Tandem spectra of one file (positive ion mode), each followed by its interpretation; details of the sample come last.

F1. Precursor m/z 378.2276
(93.0700 193) = C7H9+
(95.0492 611) = C6H7O+
(95.0856 253) = C7H11+
(107.0856 388) = C8H11+
(119.0858 113) = C9H11+
(121.1013 271)
(123.0806 184) = C8H11O+
(133.1012 109)
(137.0963 193) = C9H13O+
(139.1117 327) = C9H15O+
(140.1073 161) = C8H14NO+
(145.1013 109)
(157.1015 127) = C12H13+
(161.0964 116) = C11H13O+
(163.1119 371) = C11H15O+
(165.0911 1000) = C10H13O2+
(285.1844 135) = C19H25O2+ loss of C2H7NO3
(343.1529 102)
(343.1918 113)
(360.2209 237)
(361.1641 110)
(378.2293 160) = C21H32NO5+ precursor
Composition C21H32NO5+; not identified further. (p = 0.97). tR 8.3 min.

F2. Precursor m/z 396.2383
(81.0701 190) = C6H9+
(83.0493 1000) = C5H7O+
(93.0700 236) = C7H9+
(95.0492 353) = C6H7O+
(95.0855 374) = C7H11+
(107.0856 370) = C8H11+
(109.1015 157) = C8H13+
(119.0854 165) = C9H11+
(121.1014 296)
(123.0807 264) = C8H11O+
(133.1012 161)
(137.0961 151) = C9H13O+
(139.1118 263) = C9H15O+
(161.0963 171) = C11H13O+
(163.1120 329) = C11H15O+
(165.0912 746) = C10H13O2+
(179.1430 333) = C12H19O+
(343.1903 173) = C21H27O4+ loss of 2 H2O + NH3
(360.2197 169)
(361.1627 167)
(361.2028 291)
(396.2365 174) = C21H34NO6+ precursor
Composition C21H34NO6+; not identified further. (p = 1.00). tR 8.3 min.

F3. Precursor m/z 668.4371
(81.0701 45) = C6H9+
(88.0394 257) = C3H6NO2+
(91.0543 37) = C7H7+
(93.0700 60) = C7H9+
(95.0856 48) = C7H11+
(101.0597 38) = C5H9O2+
(107.0856 88) = C8H11+
(109.1014 46) = C8H13+
(111.0804 75) = C7H11O+
(119.0856 38) = C9H11+
(121.1012 101)
(133.1012 53)
(135.1167 52) = C10H15+
(137.0961 50) = C9H13O+
(155.1066 68) = C9H15O2+
(161.0964 35) = C11H13O+
(175.1481 55) = C13H19+
(280.1916 48) = C16H26NO3+
(298.2013 84) = C16H28NO4+
(632.4157 37) = C36H58NO8+ loss of 2 H2O
(650.4290 140)
(668.4379 1000) = C36H62NO10+ precursor
Composition C36H62NO10+; not identified further. (p = 0.99). tR 8.3 min.

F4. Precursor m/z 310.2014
(81.0701 230) = C6H9+
(93.0700 309) = C7H9+
(95.0857 632) = C7H11+
(105.0699 228) = C8H9+
(107.0856 614) = C8H11+
(109.1013 412) = C8H13+
(119.0856 422) = C9H11+
(121.0651 178) = C8H9O+
(121.1013 363)
(133.1013 439)
(135.1169 260) = C10H15+
(147.1169 356) = C11H15+
(157.1015 197) = C12H13+
(159.1171 167)
(173.1327 199) = C13H17+
(175.1483 505) = C13H19+
(189.1640 510) = C14H21+
(199.1483 618) = C15H19+
(205.1590 253) = C14H21O+
(217.1589 1000) = C15H21O+ loss of C2H7NO3
(292.1911 742) = C17H26NO3+ loss of H2O
(310.2025 515) = C17H28NO4+ precursor
Composition C17H28NO4+; not identified further. (p = 1.00). tR 8.4 min.

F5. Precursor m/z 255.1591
(95.0492 56) = C6H7O+
(95.0856 55) = C7H11+
(109.1012 194) = C8H13+
(125.0961 51) = C8H13O+
(135.0803 46)
(137.0961 70) = C9H13O+
(139.0753 129) = C8H11O2+
(141.0005 157)
(149.1326 130) = C11H17+
(151.1481 117) = C11H19+
(158.0271 151)
(167.1431 89) = C11H19O+ loss of C3H4O3
(191.1431 46) = C13H19O+ loss of CH2O2 + H2O
(195.1380 1000) = C12H19O2+ loss of C2H4O2
(214.0897 77)
(255.1595 85) = C14H23O4+ precursor
Composition C14H23O4+; not identified further. (p = 0.96). tR 8.5 min.

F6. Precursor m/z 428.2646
(83.0493 268) = C5H7O+
(93.0699 107) = C7H9+
(95.0492 272) = C6H7O+
(95.0856 190) = C7H11+
(97.0648 85) = C6H9O+
(107.0856 119) = C8H11+
(109.0649 240) = C7H9O+
(123.0806 134) = C8H11O+
(125.0598 128) = C7H9O2+
(133.1013 100)
(137.0963 129) = C9H13O+
(139.1118 127) = C9H15O+
(140.1071 114) = C8H14NO+
(157.0861 176) = C8H13O3+
(161.0963 118) = C11H13O+
(165.0912 1000) = C10H13O2+
(189.0909 86) = C12H13O2+
(197.1172 563) = C11H17O3+
(214.1439 128) = C11H20NO3+
(221.1172 94) = C13H17O3+
(285.1852 101) = C19H25O2+
(317.2114 99) = C20H29O3+
Composition C22H38NO7+; not identified further. (p = 1.00). tR 8.5 min.

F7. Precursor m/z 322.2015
(83.0493 55) = C5H7O+
(119.0855 79) = C9H11+
(187.1117 88) = C13H15O+
(189.1279 46) = C13H17O+
(227.1434 78) = C16H19O+ loss of C2H9NO3
(241.1590 55) = C17H21O+ loss of CH7NO3
(269.1535 70) = C18H21O2+ loss of 2 H2O + NH3
(287.1644 1000) = C18H23O3+ loss of H2O + NH3
(305.1749 274) = C18H25O4+ loss of NH3
(322.2020 138) = C18H28NO4+ precursor
Likely formula C18H24O4 ([M+NH4]+, ion C18H28NO4+). (p = 0.98). tR 8.5 min.
Candidates for C18H24O4 [M+NH4]+, with the chance of each: CC1=CC(=O)C(C)(CCC(=O)O)C2C3CC4CC12CC4(C)O3: 14%; CC(C=CC1(O)C(C)=C(C2CC2)C(=O)CC1(C)C)=CC(=O)O: 13%; C=CCC1=C(C)C(O)(C=CC(C)=CC(=O)O)C(C)(C)CC1=O: 6%; CC12CCC34CC3(CC(=O)O)C(=O)CCC4C1(C)CCC2=O: 6%; none of these: 61%

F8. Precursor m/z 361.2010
(81.0702 161) = C6H9+
(93.0699 154) = C7H9+
(95.0855 151) = C7H11+
(105.0699 143) = C8H9+
(107.0857 219) = C8H11+
(109.0647 149) = C7H9O+
(109.1011 150) = C8H13+
(119.0855 177) = C9H11+
(121.1012 161)
(127.0391 284) = C6H7O3+
(131.0856 144) = C10H11+
(145.1016 167)
(157.1015 182) = C12H13+
(159.1169 194)
(171.1168 171) = C13H15+
(269.1540 142) = C18H21O2+ loss of C3H8O3
(283.1693 154) = C19H23O2+ loss of C2H6O3
(297.1852 164) = C20H25O2+ loss of CH2O2 + H2O
(315.1959 138) = C20H27O3+ loss of CH2O2
(343.1526 137)
(343.1905 289) = C21H27O4+ loss of H2O
(361.2003 1000) = C21H29O5+ precursor
Composition C21H29O5+; not identified further. (p = 1.00). tR 8.5 min.

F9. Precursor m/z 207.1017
(91.0543 97) = C7H7+
(93.0700 86) = C7H9+
(105.0700 157) = C8H9+
(107.0856 105) = C8H11+
(109.0650 64) = C7H9O+ loss of C5H6O2
(109.1012 66) = C8H13+ loss of C4H2O3
(119.0856 213) = C9H11+ loss of C3H4O3
(121.1013 73)
(123.0805 91) = C8H11O+ loss of C4H4O2
(133.1013 170)
(147.0805 164) = C10H11O+ loss of C2H4O2
(147.1170 157)
(149.0962 124) = C10H13O+ loss of C2H2O2
(151.0757 94) = C9H11O2+ loss of C3H4O
(151.1118 68) = C10H15O+ loss of C2O2
(161.0962 175) = C11H13O+ loss of CH2O2
(161.1327 115)
(165.1274 96)
(179.0704 91) = C10H11O3+ loss of C2H4
(189.0911 1000) = C12H13O2+ loss of H2O
(189.1270 132)
(207.1016 787) = C12H15O3+ precursor
Likely formula C12H14O3 ([M+H]+, ion C12H15O3+). (p = 0.85). tR 8.5 min.

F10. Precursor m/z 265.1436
(81.0702 282) = C6H9+
(93.0698 260) = C7H9+
(95.0855 246) = C7H11+
(105.0699 260) = C8H9+
(107.0856 396) = C8H11+
(119.0858 373) = C9H11+
(121.1013 327)
(131.0857 319) = C10H11+
(133.1012 313)
(145.1011 532)
(149.0962 300) = C10H13O+
(159.1170 516)
(161.0961 279) = C11H13O+
(173.1329 311) = C13H17+ loss of C2H4O4
(187.1119 378) = C13H15O+ loss of C2H6O3
(201.1273 253) = C14H17O+ loss of CH2O2 + H2O
(205.1225 570) = C13H17O2+ loss of C2H4O2
(219.1382 711) = C14H19O2+ loss of CH2O2
(233.1168 255) = C14H17O3+ loss of CH4O
(247.1324 591) = C15H19O3+ loss of H2O
(247.1698 483)
(265.1439 1000) = C15H21O4+ precursor
Composition C15H21O4+; not identified further. (p = 1.00). tR 8.6 min.

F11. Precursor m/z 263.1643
(81.0701 240) = C6H9+
(95.0856 241) = C7H11+
(105.0700 256) = C8H9+
(107.0856 262) = C8H11+
(119.0856 337) = C9H11+
(121.1014 259)
(133.1013 345)
(143.0856 281) = C11H11+
(145.1011 289)
(147.1169 229) = C11H15+
(157.1014 331) = C12H13+
(159.1169 274)
(161.0965 376) = C11H13O+
(175.1117 286) = C12H15O+ loss of C4H8O2
(185.1325 218) = C14H17+ loss of C2H6O3
(189.0912 259) = C12H13O2+ loss of C4H10O
(203.1068 368) = C13H15O2+ loss of C3H8O
(203.1433 293) = C14H19O+ loss of C2H4O2
(217.1587 222) = C15H21O+ loss of CH2O2
(245.1171 265)
(245.1539 536) = C16H21O2+ loss of H2O
(263.1644 1000) = C16H23O3+ precursor
Composition C16H23O3+; not identified further. (p = 1.00). tR 8.6 min.

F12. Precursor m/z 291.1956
(81.0701 275) = C6H9+
(95.0856 320) = C7H11+
(99.0441 260) = C5H7O2+
(105.0701 269) = C8H9+
(107.0856 361) = C8H11+
(119.0856 354) = C9H11+
(121.1011 288)
(133.1015 295)
(145.1015 325)
(157.1013 321) = C12H13+
(159.1170 292)
(161.0961 364) = C11H13O+
(171.1169 394) = C13H15+
(173.1327 301) = C13H17+
(185.1321 329) = C14H17+
(189.1276 281) = C13H17O+
(215.1433 348) = C15H19O+ loss of C3H8O2
(245.1539 427) = C16H21O2+ loss of C2H6O
(255.1747 312) = C18H23O+ loss of 2 H2O
(273.1493 439)
(273.1850 1000) = C18H25O2+ loss of H2O
(291.1956 711) = C18H27O3+ precursor
Composition C18H27O3+; not identified further. (p = 1.00). tR 8.6 min.

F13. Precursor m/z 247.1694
(81.0701 472) = C6H9+
(93.0699 260) = C7H9+
(105.0700 476) = C8H9+
(107.0856 265) = C8H11+
(109.0649 560) = C7H9O+
(119.0857 236) = C9H11+
(131.0856 496) = C10H11+
(133.1013 236)
(143.0857 238) = C11H11+
(145.1013 299)
(147.1169 235) = C11H15+
(155.0856 475)
(157.1013 457) = C12H13+ loss of C4H10O2
(159.1169 538)
(169.1013 307) = C13H13+ loss of C3H10O2
(187.1482 510) = C14H19+ loss of C2H4O2
(199.1483 313) = C15H19+ loss of CH4O2
(201.1639 221) = C15H21+ loss of CH2O2
(205.1589 426) = C14H21O+ loss of C2H2O
(211.1483 580) = C16H19+ loss of 2 H2O
(229.1589 512) = C16H21O+ loss of H2O
(247.1695 1000) = C16H23O2+ precursor
Composition C16H23O2+; not identified further. (p = 1.00). tR 8.6 min.

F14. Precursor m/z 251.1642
(81.0701 242) = C6H9+
(93.0699 166) = C7H9+
(95.0855 205) = C7H11+
(107.0856 212) = C8H11+
(109.1013 183) = C8H13+
(119.0855 315) = C9H11+
(121.1012 170)
(131.0854 176) = C10H11+
(133.1013 237)
(135.0803 161)
(145.1014 285)
(147.1168 191) = C11H15+
(149.0600 164) = C9H9O2+
(149.0962 163) = C10H13O+
(159.1170 178)
(173.1326 192) = C13H17+ loss of C2H6O3
(187.1480 181) = C14H19+ loss of CH2O2 + H2O
(191.1064 169) = C12H15O2+ loss of C3H8O
(191.1431 236) = C13H19O+ loss of C2H4O2
(233.1170 158)
(233.1537 387) = C15H21O2+ loss of H2O
(251.1640 1000) = C15H23O3+ precursor
Likely formula C15H22O3 ([M+H]+, ion C15H23O3+). (p = 0.90). tR 8.6 min.

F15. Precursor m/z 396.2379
(81.0702 94) = C6H9+
(83.0493 357) = C5H7O+
(93.0698 104) = C7H9+
(95.0492 197) = C6H7O+
(95.0856 175) = C7H11+
(105.0700 92) = C8H9+
(107.0856 157) = C8H11+
(119.0858 97) = C9H11+
(121.1012 240)
(159.1174 146)
(165.0914 289) = C10H13O2+
(201.1271 107) = C14H17O+
(221.1531 193) = C14H21O2+
(229.1230 117)
(245.1545 90) = C16H21O2+
(247.1320 106)
(287.1643 99) = C18H23O3+
(329.1741 123) = C20H25O4+ loss of CH9NO2
(343.1907 109) = C21H27O4+ loss of 2 H2O + NH3
(347.1859 1000) = C20H27O5+ loss of CH7NO
(361.2012 171) = C21H29O5+ loss of H2O + NH3
(379.2144 104)
Likely formula C21H30O6 ([M+NH4]+, ion C21H34NO6+). (p = 0.97). tR 8.7 min.

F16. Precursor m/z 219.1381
(91.0543 130) = C7H7+
(93.0700 117) = C7H9+
(105.0701 163) = C8H9+
(107.0856 143) = C8H11+
(109.0648 182) = C7H9O+
(117.0698 165) = C9H9+
(119.0857 179) = C9H11+
(121.1012 121)
(131.0856 279) = C10H11+ loss of C4H8O2
(133.1012 130)
(135.0805 173)
(145.1013 357)
(159.0807 214) = C11H11O+ loss of C3H8O
(159.1171 501)
(161.0961 123) = C11H13O+ loss of C3H6O
(163.0758 166) = C10H11O2+ loss of C4H8
(173.0966 181) = C12H13O+ loss of C2H6O
(173.1326 384) = C13H17+ loss of CH2O2
(177.1276 112) = C12H17O+ loss of C2H2O
(191.1430 176) = C13H19O+ loss of CO
(201.1276 289) = C14H17O+ loss of H2O
(219.1378 1000) = C14H19O2+ precursor
Composition C14H19O2+; not identified further. (p = 1.00). tR 8.7 min.

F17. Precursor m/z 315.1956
(93.0700 180) = C7H9+
(95.0855 186) = C7H11+
(107.0856 256) = C8H11+
(111.0806 185) = C7H11O+
(119.0856 178) = C9H11+
(121.1011 136)
(131.0855 155) = C10H11+
(133.1011 189)
(145.1012 182)
(157.1012 173) = C12H13+
(159.1169 162)
(161.0965 131) = C11H13O+
(171.1169 183) = C13H15+
(185.1321 128) = C14H17+
(195.1171 157) = C15H15+
(211.1478 127) = C16H19+
(213.1277 152) = C15H17O+
(255.1380 134) = C17H19O2+ loss of C3H8O
(269.1898 144) = C19H25O+ loss of CH2O2
(297.1496 148)
(297.1859 409) = C20H25O2+ loss of H2O
(315.1964 1000) = C20H27O3+ precursor
Composition C20H27O3+; not identified further. (p = 1.00). tR 8.7 min.

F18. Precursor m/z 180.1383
(97.9914 54)
(110.0600 10) = C6H8NO+ loss of C5H10
(116.0019 64)
(124.0758 208) = C7H10NO+ loss of C4H8
(134.0125 9)
(136.0758 10) = C8H10NO+ loss of C3H8
(137.0836 167) = C8H11NO+•
(138.0914 24) = C8H12NO+ loss of C3H6
(180.1383 1000) = C11H18NO+ precursor
Composition C11H18NO+; not identified further. (p = 1.00). tR 8.7 min.

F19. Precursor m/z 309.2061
(81.0701 1000) = C6H9+
(93.0698 298) = C7H9+
(95.0855 376) = C7H11+
(105.0700 358) = C8H9+
(107.0856 644) = C8H11+
(109.0647 285) = C7H9O+
(119.0856 329) = C9H11+
(121.1011 404)
(133.1011 382)
(145.1012 302)
(147.1170 302) = C11H15+
(155.1067 372) = C9H15O2+
(157.1012 290) = C12H13+
(159.1169 308)
(171.1169 346)
(185.1325 318)
(213.1639 339) = C16H21+ loss of C2H8O4
(231.1744 493) = C16H23O+ loss of C2H6O3
(241.1588 366) = C17H21O+ loss of CH8O3
(259.1695 904) = C17H23O2+ loss of CH6O2
(273.1849 329) = C18H25O2+ loss of 2 H2O
(291.1956 385) = C18H27O3+ loss of H2O
Composition C18H29O4+; not identified further. (p = 1.00). tR 8.7 min.

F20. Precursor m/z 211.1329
(109.0648 44) = C7H9O+
(123.0805 127) = C8H11O+ loss of C4H8O2
(133.1012 71)
(151.1118 1000) = C10H15O+ loss of C2H4O2
(165.1275 127) = C11H17O+ loss of CH2O2
(179.1068 54) = C11H15O2+ loss of CH4O
(193.1223 48) = C12H17O2+ loss of H2O
(211.1325 181) = C12H19O3+ precursor
Likely formula C12H18O3 ([M+H]+, ion C12H19O3+). (p = 0.92). tR 8.8 min.
Candidates for C12H18O3 [M+H]+, with the chance of each: Jasmonic acid, CCC=CCC1C(=O)CCC1CC(=O)O: 18%; CCCc1oc(CCC(=O)O)c(C)c1C (in silico): 9%; none of these: 73%

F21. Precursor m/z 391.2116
(95.0856 51) = C7H11+
(107.0856 42) = C8H11+
(109.0649 41) = C7H9O+
(119.0856 57) = C9H11+
(121.1010 45)
(133.1011 45)
(145.1014 68)
(149.0235 1000) = C8H5O3+
(159.1168 61)
(167.0339 103) = C8H7O4+
(373.1985 56)
(391.2101 160) = C22H31O6+ precursor
Composition C22H31O6+; not identified further. (p = 1.00). tR 8.8 min.

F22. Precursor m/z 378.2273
(81.0701 49) = C6H9+
(93.0700 119) = C7H9+
(95.0492 709) = C6H7O+
(95.0856 186) = C7H11+
(121.1012 271)
(123.0808 48) = C8H11O+
(137.0962 195) = C9H13O+
(139.1118 334) = C9H15O+
(156.1384 58) = C9H18NO+
(165.0911 1000) = C10H13O2+
Composition C21H32NO5+; not identified further. (p = 1.00). tR 8.8 min.

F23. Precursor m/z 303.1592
(81.0700 67) = C6H9+
(83.0856 90) = C6H11+
(97.0649 130) = C6H9O+
(107.0856 100) = C8H11+
(109.0649 151) = C7H9O+
(119.0855 76) = C9H11+
(133.1015 66)
(145.1012 77)
(157.1013 75) = C12H13+
(161.0963 98) = C11H13O+
(175.1122 90) = C12H15O+
(201.0912 166) = C13H13O2+
(202.0988 142) = C13H14O2+•
(203.1067 294) = C13H15O2+
(227.1071 128) = C15H15O2+ loss of C3H8O2
(243.1382 128) = C16H19O2+ loss of C2H4O2
(245.1174 634) = C15H17O3+ loss of C3H6O
(257.1544 77) = C17H21O2+ loss of CH2O2
(261.1488 166) = C16H21O3+ loss of C2H2O
(285.1490 92) = C18H21O3+ loss of H2O
(285.1850 157)
(303.1591 1000) = C18H23O4+ precursor
Composition C18H23O4+; not identified further. (p = 1.00). tR 8.8 min.

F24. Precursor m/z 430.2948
(81.0701 319) = C6H9+
(91.0545 176) = C7H7+
(93.0699 292) = C7H9+
(95.0494 231) = C6H7O+
(95.0858 338) = C7H11+
(96.0808 924) = C6H10N+
(105.0700 172) = C8H9+
(107.0855 288) = C8H11+
(109.0650 215) = C7H9O+
(109.1015 259) = C8H13+
(112.0757 464) = C6H10NO+
(114.0552 189) = C5H8NO2+
(119.0858 247) = C9H11+
(121.0651 163) = C8H9O+
(121.1010 246)
(123.1170 159) = C9H15+
(135.1172 150) = C10H15+
(149.1332 162) = C11H17+
(191.1801 349) = C14H23+
(208.0243 516)
(412.2133 331)
(430.2956 1000) = C26H40NO4+ precursor
Composition C26H40NO4+; not identified further. (p = 0.96). tR 8.8 min.

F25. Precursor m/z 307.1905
(81.0700 269) = C6H9+
(83.0493 263)
(93.0699 254) = C7H9+
(95.0855 400) = C7H11+
(105.0699 320) = C8H9+
(107.0857 362) = C8H11+
(109.0650 365) = C7H9O+
(109.1012 313) = C8H13+
(119.0857 393) = C9H11+
(121.1011 406)
(133.1011 355)
(135.0804 285)
(145.1012 364)
(159.1170 343)
(173.1327 256)
(175.1119 342) = C12H15O+
(187.1118 267) = C13H15O+
(243.1744 252) = C17H23O+ loss of CH2O2 + H2O
(261.1855 316) = C17H25O2+ loss of CH2O2
(271.1693 272) = C18H23O2+ loss of 2 H2O
(289.1800 721) = C18H25O3+ loss of H2O
(307.1899 1000) = C18H27O4+ precursor
Level 3: related to the [M+H]+ ion of parthenolide, C=C1C(=O)OC2C1CCC(C)=CCCC1(C)OC21, with +C3H6O (+58.0419 Da). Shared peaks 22, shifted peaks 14. Ion C18H27O4+, neutral C18H26O4. The scaffold is a hypothesis. tR 8.8 min.

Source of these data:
Source given for the study: environmental samples
Mass spectrometer: Q Exactive
Preparation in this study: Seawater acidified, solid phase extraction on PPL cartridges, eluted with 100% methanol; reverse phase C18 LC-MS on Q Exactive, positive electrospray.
Extract: solid phase extraction (PPL), methanol
Method: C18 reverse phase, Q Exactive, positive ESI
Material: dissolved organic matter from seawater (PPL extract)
Study: Lab ETNP 2017 and 2018
